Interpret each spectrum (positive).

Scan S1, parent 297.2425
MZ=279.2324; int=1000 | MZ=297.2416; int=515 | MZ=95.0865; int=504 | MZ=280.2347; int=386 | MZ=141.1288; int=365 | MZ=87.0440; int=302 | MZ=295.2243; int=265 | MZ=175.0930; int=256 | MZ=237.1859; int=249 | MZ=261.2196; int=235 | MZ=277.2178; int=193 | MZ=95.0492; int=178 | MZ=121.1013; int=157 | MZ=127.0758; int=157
Ion formula C18H33O3+; adduct and structure open. RT 3.5 min.
Peak assignments: 87.0440 C4H7O2+ | 95.0492 C6H7O+ | 95.0865 C7H11+ | 121.1013 C9H13+ | 127.0758 C7H11O2+ | 237.1859 C15H25O2+ | 261.2196 C18H29O+ | 279.2324 C18H31O2+ | 297.2416 precursor

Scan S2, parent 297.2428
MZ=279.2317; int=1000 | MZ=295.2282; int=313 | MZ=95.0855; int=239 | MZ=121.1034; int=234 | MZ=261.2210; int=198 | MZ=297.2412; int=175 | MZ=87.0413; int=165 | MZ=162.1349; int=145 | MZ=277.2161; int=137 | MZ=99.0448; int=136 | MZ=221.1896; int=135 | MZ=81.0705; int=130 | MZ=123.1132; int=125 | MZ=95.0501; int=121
Ion formula C18H33O3+; adduct and structure open. RT 3.6 min.
Peak assignments: 81.0705 C6H9+ | 95.0501 C6H7O+ | 95.0855 C7H11+ | 99.0448 C5H7O2+ | 221.1896 C15H25O+ | 261.2210 C18H29O+ | 279.2317 C18H31O2+ | 297.2412 precursor

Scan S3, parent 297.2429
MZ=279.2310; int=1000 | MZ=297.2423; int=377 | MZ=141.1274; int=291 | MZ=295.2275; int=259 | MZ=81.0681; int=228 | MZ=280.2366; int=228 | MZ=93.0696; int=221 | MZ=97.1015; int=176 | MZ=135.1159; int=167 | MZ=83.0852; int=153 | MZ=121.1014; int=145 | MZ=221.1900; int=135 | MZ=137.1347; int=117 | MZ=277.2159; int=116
Ion formula C18H33O3+; adduct and structure open. RT 3.6 min.
Peak assignments: 83.0852 C6H11+ | 93.0696 C7H9+ | 97.1015 C7H13+ | 121.1014 C9H13+ | 135.1159 C10H15+ | 141.1274 C9H17O+ | 221.1900 C15H25O+ | 279.2310 C18H31O2+ | 297.2423 precursor

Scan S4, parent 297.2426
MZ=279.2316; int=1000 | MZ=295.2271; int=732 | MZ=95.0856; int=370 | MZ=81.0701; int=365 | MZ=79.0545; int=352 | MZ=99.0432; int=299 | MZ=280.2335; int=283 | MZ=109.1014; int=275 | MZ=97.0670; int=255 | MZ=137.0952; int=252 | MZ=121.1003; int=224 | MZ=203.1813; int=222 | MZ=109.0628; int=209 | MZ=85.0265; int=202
Ion formula C18H33O3+; adduct and structure open. RT 3.6 min.
Peak assignments: 79.0545 C6H7+ | 81.0701 C6H9+ | 95.0856 C7H11+ | 99.0432 C5H7O2+ | 109.1014 C8H13+ | 121.1003 C9H13+ | 137.0952 C9H13O+ | 279.2316 C18H31O2+

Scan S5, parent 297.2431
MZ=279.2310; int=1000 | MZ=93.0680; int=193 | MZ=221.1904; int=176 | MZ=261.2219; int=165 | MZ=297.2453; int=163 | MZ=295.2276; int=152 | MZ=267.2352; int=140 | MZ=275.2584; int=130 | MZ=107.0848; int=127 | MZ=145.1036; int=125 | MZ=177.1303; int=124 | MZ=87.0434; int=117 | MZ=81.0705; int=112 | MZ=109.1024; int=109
Ion formula C18H33O3+; adduct and structure open. RT 3.9 min.
Peak assignments: 81.0705 C6H9+ | 87.0434 C4H7O2+ | 107.0848 C8H11+ | 221.1904 C15H25O+ | 261.2219 C18H29O+ | 279.2310 C18H31O2+ | 297.2453 precursor

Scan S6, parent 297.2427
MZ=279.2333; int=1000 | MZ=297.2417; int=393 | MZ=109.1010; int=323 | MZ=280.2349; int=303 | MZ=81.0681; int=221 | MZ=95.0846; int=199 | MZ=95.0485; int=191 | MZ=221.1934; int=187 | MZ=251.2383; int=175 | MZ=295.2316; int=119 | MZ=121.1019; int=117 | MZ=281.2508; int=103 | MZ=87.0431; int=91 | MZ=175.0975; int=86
Ion formula C18H33O3+; adduct and structure open. RT 4.0 min.
Peak assignments: 87.0431 C4H7O2+ | 95.0485 C6H7O+ | 95.0846 C7H11+ | 109.1010 C8H13+ | 121.1019 C9H13+ | 251.2383 C17H31O+ | 279.2333 C18H31O2+ | 297.2417 precursor

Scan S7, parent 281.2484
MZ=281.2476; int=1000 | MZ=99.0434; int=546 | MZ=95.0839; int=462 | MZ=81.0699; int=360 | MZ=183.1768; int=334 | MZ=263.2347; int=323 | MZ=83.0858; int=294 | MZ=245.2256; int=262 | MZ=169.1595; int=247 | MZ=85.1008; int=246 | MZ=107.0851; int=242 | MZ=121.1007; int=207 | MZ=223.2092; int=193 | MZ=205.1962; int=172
Ion formula C18H33O2+; adduct and structure open. RT 4.2 min.
Peak assignments: 81.0699 C6H9+ | 83.0858 C6H11+ | 85.1008 C6H13+ | 99.0434 C5H7O2+ | 107.0851 C8H11+ | 121.1007 C9H13+ | 169.1595 C11H21O+ | 205.1962 C15H25+ | 245.2256 C18H29+ | 281.2476 precursor

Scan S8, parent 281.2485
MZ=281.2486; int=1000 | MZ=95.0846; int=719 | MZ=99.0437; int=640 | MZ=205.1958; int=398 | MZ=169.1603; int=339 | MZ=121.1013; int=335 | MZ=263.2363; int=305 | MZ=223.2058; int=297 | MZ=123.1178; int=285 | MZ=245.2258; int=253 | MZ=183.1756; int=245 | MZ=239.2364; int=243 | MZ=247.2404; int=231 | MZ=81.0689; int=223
Ion formula C18H33O2+; adduct and structure open. RT 4.2 min.
Peak assignments: 81.0689 C6H9+ | 95.0846 C7H11+ | 99.0437 C5H7O2+ | 121.1013 C9H13+ | 123.1178 C9H15+ | 205.1958 C15H25+ | 223.2058 C15H27O+ | 239.2364 C16H31O+ | 245.2258 C18H29+ | 263.2363 C18H31O+ | 281.2486 precursor

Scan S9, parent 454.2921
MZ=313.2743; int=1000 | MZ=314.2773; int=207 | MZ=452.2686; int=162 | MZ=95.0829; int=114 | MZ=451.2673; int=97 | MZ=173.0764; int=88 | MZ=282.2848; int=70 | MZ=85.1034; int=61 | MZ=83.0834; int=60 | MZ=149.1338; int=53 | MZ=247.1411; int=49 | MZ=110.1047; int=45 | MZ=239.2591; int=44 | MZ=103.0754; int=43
Lipid: LPE 16:0 (C21H44NO7P, [M+H]+). RT 4.3 min.
Peak assignments: 103.0754 C5H11O2+ | 313.2743 C19H37O3+

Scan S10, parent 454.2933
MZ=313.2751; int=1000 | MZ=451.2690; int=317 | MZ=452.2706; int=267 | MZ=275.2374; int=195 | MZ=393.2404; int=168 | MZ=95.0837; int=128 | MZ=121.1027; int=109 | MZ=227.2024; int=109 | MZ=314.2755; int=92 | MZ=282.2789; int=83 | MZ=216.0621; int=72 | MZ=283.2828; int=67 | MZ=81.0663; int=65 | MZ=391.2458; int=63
lysophosphatidylethanolamine; LPE 16:0; C21H44NO7P; [M+H]+. RT 4.4 min.
Peak assignments: 216.0621 C5H15NO6P+ | 275.2374 C19H31O+ | 282.2789 C18H36NO+ | 313.2751 C19H37O3+ | 393.2404 C19H38O6P+

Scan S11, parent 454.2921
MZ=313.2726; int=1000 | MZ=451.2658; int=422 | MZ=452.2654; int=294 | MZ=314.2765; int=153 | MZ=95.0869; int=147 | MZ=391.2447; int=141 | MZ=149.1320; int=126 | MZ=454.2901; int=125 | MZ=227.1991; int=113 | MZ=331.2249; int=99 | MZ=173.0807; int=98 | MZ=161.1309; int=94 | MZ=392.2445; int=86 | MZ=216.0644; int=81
LPE 16:0, C21H44NO7P, [M+H]+; lysophosphatidylethanolamine by its class-specific fragments. RT 4.4 min.
Peak assignments: 149.1320 C11H17+ | 173.0807 C8H13O4+ | 227.1991 C14H27O2+ | 313.2726 C19H37O3+ | 454.2901 precursor

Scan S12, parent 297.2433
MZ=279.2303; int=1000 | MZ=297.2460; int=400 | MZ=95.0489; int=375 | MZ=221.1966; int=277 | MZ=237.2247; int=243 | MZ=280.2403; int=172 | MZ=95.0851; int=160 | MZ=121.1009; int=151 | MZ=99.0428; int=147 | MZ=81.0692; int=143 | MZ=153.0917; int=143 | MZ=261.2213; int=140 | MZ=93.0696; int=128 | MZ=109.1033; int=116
Ion formula C18H33O3+; adduct and structure open. RT 4.5 min.
Peak assignments: 81.0692 C6H9+ | 93.0696 C7H9+ | 95.0489 C6H7O+ | 95.0851 C7H11+ | 121.1009 C9H13+ | 153.0917 C9H13O2+ | 261.2213 C18H29O+ | 279.2303 C18H31O2+

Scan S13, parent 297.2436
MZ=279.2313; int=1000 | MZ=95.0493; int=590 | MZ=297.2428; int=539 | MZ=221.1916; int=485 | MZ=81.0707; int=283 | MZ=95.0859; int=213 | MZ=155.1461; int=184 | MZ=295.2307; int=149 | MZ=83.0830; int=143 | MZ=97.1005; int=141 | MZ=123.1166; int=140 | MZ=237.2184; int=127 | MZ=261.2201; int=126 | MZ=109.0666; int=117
Ion formula C18H33O3+; adduct and structure open. RT 4.6 min.
Peak assignments: 81.0707 C6H9+ | 95.0493 C6H7O+ | 95.0859 C7H11+ | 97.1005 C7H13+ | 123.1166 C9H15+ | 261.2201 C18H29O+ | 279.2313 C18H31O2+ | 297.2428 precursor

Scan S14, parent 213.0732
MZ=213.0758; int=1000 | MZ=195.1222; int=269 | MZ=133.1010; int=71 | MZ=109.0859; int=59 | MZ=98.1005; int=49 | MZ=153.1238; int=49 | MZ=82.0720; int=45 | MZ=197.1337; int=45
Not annotated. RT 4.7 min.

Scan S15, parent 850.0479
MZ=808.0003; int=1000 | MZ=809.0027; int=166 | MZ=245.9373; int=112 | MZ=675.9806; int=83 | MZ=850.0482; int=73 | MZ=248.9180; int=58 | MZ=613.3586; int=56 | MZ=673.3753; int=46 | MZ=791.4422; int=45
Unknown. RT 4.8 min.

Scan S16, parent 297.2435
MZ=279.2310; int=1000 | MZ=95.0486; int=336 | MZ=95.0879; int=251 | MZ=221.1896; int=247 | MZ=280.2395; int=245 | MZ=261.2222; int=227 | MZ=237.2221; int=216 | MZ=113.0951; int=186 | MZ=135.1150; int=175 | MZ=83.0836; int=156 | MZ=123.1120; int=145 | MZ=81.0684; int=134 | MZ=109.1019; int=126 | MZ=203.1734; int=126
Ion formula C18H33O3+; adduct and structure open. RT 4.9 min.
Peak assignments: 95.0486 C6H7O+ | 109.1019 C8H13+ | 113.0951 C7H13O+ | 221.1896 C15H25O+ | 237.2221 C16H29O+ | 261.2222 C18H29O+ | 279.2310 C18H31O2+

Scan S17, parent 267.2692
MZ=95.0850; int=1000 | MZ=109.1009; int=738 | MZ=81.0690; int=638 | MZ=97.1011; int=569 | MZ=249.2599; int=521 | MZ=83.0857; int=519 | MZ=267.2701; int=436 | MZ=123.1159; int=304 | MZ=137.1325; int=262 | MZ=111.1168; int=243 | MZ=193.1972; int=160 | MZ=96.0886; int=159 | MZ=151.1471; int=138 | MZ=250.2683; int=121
Ion formula C18H35O+; adduct and structure open. RT 5.0 min.
Peak assignments: 81.0690 C6H9+ | 83.0857 C6H11+ | 95.0850 C7H11+ | 97.1011 C7H13+ | 109.1009 C8H13+ | 111.1168 C8H15+ | 123.1159 C9H15+ | 137.1325 C10H17+ | 151.1471 C11H19+ | 267.2701 precursor

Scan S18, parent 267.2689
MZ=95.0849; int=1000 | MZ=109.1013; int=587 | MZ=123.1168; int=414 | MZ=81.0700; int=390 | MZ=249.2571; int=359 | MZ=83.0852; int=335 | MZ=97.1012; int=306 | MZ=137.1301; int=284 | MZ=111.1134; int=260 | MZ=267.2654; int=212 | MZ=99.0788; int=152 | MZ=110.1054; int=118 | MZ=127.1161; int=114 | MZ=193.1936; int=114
Ion formula C18H35O+; adduct and structure open. RT 5.1 min.
Peak assignments: 81.0700 C6H9+ | 83.0852 C6H11+ | 95.0849 C7H11+ | 97.1012 C7H13+ | 109.1013 C8H13+ | 123.1168 C9H15+ | 249.2571 C18H33+ | 267.2654 precursor

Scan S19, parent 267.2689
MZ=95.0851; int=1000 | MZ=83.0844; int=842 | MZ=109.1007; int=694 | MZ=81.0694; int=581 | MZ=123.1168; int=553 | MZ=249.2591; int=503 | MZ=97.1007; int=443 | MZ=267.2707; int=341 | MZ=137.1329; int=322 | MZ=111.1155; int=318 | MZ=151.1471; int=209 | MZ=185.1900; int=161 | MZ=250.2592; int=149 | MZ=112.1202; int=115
Ion formula C18H35O+; adduct and structure open. RT 5.1 min.
Peak assignments: 81.0694 C6H9+ | 83.0844 C6H11+ | 95.0851 C7H11+ | 97.1007 C7H13+ | 109.1007 C8H13+ | 123.1168 C9H15+ | 137.1329 C10H17+ | 151.1471 C11H19+ | 185.1900 C12H25O+ | 249.2591 C18H33+ | 267.2707 precursor

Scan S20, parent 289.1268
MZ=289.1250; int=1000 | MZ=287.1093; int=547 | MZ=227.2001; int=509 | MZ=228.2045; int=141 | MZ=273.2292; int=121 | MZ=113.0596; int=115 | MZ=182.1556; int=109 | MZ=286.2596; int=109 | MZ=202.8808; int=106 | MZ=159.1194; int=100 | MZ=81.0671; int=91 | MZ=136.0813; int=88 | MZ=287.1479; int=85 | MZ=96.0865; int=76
Not annotated. RT 5.5 min.

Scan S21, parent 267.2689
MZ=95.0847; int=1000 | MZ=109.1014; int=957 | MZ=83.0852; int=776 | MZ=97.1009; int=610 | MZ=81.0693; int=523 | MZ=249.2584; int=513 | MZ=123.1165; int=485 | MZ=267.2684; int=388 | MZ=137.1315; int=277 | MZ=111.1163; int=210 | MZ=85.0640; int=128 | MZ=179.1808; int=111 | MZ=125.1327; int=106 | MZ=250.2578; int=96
Ion formula C18H35O+; adduct and structure open. RT 5.6 min.
Peak assignments: 81.0693 C6H9+ | 83.0852 C6H11+ | 85.0640 C5H9O+ | 95.0847 C7H11+ | 97.1009 C7H13+ | 109.1014 C8H13+ | 111.1163 C8H15+ | 123.1165 C9H15+ | 125.1327 C9H17+ | 137.1315 C10H17+ | 249.2584 C18H33+ | 267.2684 precursor

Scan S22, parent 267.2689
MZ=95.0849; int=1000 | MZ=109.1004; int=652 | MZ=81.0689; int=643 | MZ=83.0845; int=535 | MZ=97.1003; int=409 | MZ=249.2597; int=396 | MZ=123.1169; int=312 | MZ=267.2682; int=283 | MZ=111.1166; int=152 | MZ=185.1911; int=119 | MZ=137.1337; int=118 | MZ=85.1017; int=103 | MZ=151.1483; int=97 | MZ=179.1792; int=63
Ion formula C18H35O+; adduct and structure open. RT 5.6 min.
Peak assignments: 81.0689 C6H9+ | 83.0845 C6H11+ | 85.1017 C6H13+ | 95.0849 C7H11+ | 97.1003 C7H13+ | 109.1004 C8H13+ | 111.1166 C8H15+ | 123.1169 C9H15+ | 151.1483 C11H19+ | 179.1792 C13H23+ | 267.2682 precursor

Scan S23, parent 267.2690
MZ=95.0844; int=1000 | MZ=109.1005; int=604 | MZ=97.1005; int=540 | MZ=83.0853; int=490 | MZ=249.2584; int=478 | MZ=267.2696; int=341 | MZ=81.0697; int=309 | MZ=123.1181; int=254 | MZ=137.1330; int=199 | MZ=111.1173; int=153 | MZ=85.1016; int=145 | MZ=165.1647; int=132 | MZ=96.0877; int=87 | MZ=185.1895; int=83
Ion formula C18H35O+; adduct and structure open. RT 5.6 min.
Peak assignments: 81.0697 C6H9+ | 83.0853 C6H11+ | 85.1016 C6H13+ | 95.0844 C7H11+ | 97.1005 C7H13+ | 109.1005 C8H13+ | 111.1173 C8H15+ | 137.1330 C10H17+ | 165.1647 C12H21+ | 185.1895 C12H25O+ | 249.2584 C18H33+ | 267.2696 precursor

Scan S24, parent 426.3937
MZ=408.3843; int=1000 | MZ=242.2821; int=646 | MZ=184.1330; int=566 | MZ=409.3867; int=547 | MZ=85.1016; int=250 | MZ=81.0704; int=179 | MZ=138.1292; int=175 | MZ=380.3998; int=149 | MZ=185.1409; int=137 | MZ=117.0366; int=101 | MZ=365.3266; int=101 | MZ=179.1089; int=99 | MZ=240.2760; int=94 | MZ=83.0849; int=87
Ion C26H52NO3+, likely [M+H]+ of C26H51NO3; structure open. Likely class: Fatty Acyls. RT 6.7 min.
Possible structures for C26H51NO3 [M+H]+ (probability): 0.21 CCCCCCCCCCCCCCCCNC(=O)CCCCCCCCC(=O)O (in silico) | 0.79 other
Peak assignments: 81.0704 C6H9+ | 83.0849 C6H11+ | 85.1016 C6H13+ | 184.1330 C10H18NO2+ | 408.3843 C26H50NO2+

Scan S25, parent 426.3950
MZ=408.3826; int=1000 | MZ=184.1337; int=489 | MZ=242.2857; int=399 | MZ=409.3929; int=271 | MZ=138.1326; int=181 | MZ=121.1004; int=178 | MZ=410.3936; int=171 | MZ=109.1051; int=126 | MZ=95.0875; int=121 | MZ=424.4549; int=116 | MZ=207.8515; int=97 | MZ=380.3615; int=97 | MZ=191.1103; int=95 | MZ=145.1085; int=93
Ion formula C26H52NO3+; adduct and structure open. RT 6.7 min.
Peak assignments: 121.1004 C9H13+ | 184.1337 C10H18NO2+ | 408.3826 C26H50NO2+

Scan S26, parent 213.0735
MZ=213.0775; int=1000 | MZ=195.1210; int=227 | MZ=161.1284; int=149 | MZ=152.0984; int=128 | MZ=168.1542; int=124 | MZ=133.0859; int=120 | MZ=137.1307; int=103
Not annotated. RT 7.0 min.

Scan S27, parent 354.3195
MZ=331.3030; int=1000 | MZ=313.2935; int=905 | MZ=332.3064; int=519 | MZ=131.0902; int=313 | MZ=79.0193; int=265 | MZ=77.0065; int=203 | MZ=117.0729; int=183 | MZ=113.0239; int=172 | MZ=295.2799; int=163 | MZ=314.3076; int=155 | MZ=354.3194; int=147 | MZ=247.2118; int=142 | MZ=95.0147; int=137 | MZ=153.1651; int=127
Not annotated. RT 7.3 min.

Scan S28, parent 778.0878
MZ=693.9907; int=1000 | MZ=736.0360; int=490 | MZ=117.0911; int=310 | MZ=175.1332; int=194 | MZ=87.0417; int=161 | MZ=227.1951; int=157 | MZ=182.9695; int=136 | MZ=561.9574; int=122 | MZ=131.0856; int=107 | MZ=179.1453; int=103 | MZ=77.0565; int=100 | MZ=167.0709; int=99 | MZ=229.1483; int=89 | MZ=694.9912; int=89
No confident match or formula. RT 7.4 min.

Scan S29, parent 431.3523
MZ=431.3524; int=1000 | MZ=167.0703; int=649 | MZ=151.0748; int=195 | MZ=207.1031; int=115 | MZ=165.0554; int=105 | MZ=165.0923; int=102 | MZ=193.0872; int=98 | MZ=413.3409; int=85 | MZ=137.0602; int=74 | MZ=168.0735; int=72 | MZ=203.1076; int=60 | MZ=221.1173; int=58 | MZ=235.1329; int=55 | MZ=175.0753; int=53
Ion formula C28H47O3+; adduct and structure open. RT 7.6 min.
Peak assignments: 137.0602 C8H9O2+ | 151.0748 C9H11O2+ | 165.0554 C9H9O3+ | 167.0703 C9H11O3+ | 175.0753 C11H11O2+ | 203.1076 C13H15O2+ | 221.1173 C13H17O3+ | 235.1329 C14H19O3+ | 413.3409 C28H45O2+ | 431.3524 precursor

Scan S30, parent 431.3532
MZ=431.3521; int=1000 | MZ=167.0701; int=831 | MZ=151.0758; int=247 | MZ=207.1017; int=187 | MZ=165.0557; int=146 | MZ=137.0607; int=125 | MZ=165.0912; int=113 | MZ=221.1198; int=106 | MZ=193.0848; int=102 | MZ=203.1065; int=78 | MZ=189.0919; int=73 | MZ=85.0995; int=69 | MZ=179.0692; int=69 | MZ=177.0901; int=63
Best ion formula, uncertain: C28H47O3+. RT 7.6 min.
Peak assignments: 151.0758 C9H11O2+ | 165.0912 C10H13O2+ | 167.0701 C9H11O3+ | 177.0901 C11H13O2+ | 179.0692 C10H11O3+ | 189.0919 C12H13O2+ | 193.0848 C11H13O3+ | 203.1065 C13H15O2+ | 207.1017 C12H15O3+ | 431.3521 precursor

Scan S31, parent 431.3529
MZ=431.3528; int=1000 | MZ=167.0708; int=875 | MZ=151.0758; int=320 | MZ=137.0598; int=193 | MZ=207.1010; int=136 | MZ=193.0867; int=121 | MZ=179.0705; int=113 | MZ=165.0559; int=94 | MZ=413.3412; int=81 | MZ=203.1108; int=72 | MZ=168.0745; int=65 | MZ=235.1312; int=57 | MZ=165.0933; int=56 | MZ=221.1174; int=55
Best ion formula, uncertain: C28H47O3+. RT 7.7 min.
Peak assignments: 137.0598 C8H9O2+ | 151.0758 C9H11O2+ | 167.0708 C9H11O3+ | 179.0705 C10H11O3+ | 193.0867 C11H13O3+ | 207.1010 C12H15O3+ | 221.1174 C13H17O3+ | 235.1312 C14H19O3+ | 413.3412 C28H45O2+ | 431.3528 precursor

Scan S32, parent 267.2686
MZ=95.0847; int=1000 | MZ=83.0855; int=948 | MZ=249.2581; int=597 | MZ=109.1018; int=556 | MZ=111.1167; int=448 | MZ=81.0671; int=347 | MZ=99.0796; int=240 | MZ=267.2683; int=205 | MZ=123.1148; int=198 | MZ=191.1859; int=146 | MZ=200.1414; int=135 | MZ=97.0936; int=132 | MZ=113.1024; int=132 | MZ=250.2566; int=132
Ion formula C18H35O+; adduct and structure open. RT 7.8 min.
Peak assignments: 83.0855 C6H11+ | 95.0847 C7H11+ | 99.0796 C6H11O+ | 109.1018 C8H13+ | 111.1167 C8H15+ | 249.2581 C18H33+ | 267.2683 precursor

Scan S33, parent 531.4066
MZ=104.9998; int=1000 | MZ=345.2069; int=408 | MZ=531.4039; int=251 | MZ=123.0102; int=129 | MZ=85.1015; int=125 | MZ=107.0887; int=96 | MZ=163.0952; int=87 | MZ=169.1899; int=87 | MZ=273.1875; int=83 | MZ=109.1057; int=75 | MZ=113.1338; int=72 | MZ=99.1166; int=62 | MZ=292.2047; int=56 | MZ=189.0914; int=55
[M+H]+ of C30H58O5S: CCCCCCCCCCCCOC(=O)CCSCCC(=O)OCCCCCCC(O)CCCCC, or an isomer much like it. Likely class: Carboxylic acids and derivatives. RT 8.1 min.
Possible structures for C30H58O5S [M+H]+ (probability): 0.21 Didodecyl 3,3'-sulphinylbispropionate, CCCCCCCCCCCCOC(=O)CC[S+]([O-])CCC(=O)OCCCCCCCCCCCC | 0.12 CCCCCCCCCCCCOC(=O)CCSCCC(=O)OCCCCCCC(O)CCCCC | 0.67 other
Peak assignments: 85.1015 C6H13+ | 99.1166 C7H15+ | 104.9998 C3H5O2S+ | 123.0102 C3H7O3S+ | 189.0914 C12H13O2+ | 273.1875 C15H29O2S+ | 345.2069 C18H33O4S+ | 531.4039 precursor

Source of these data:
Acquired on: maXis
Method: RP C18 LC-MS/MS positive, maXis qTOF
Run type: blank
Project: AMG 500 antibiotics 09222016
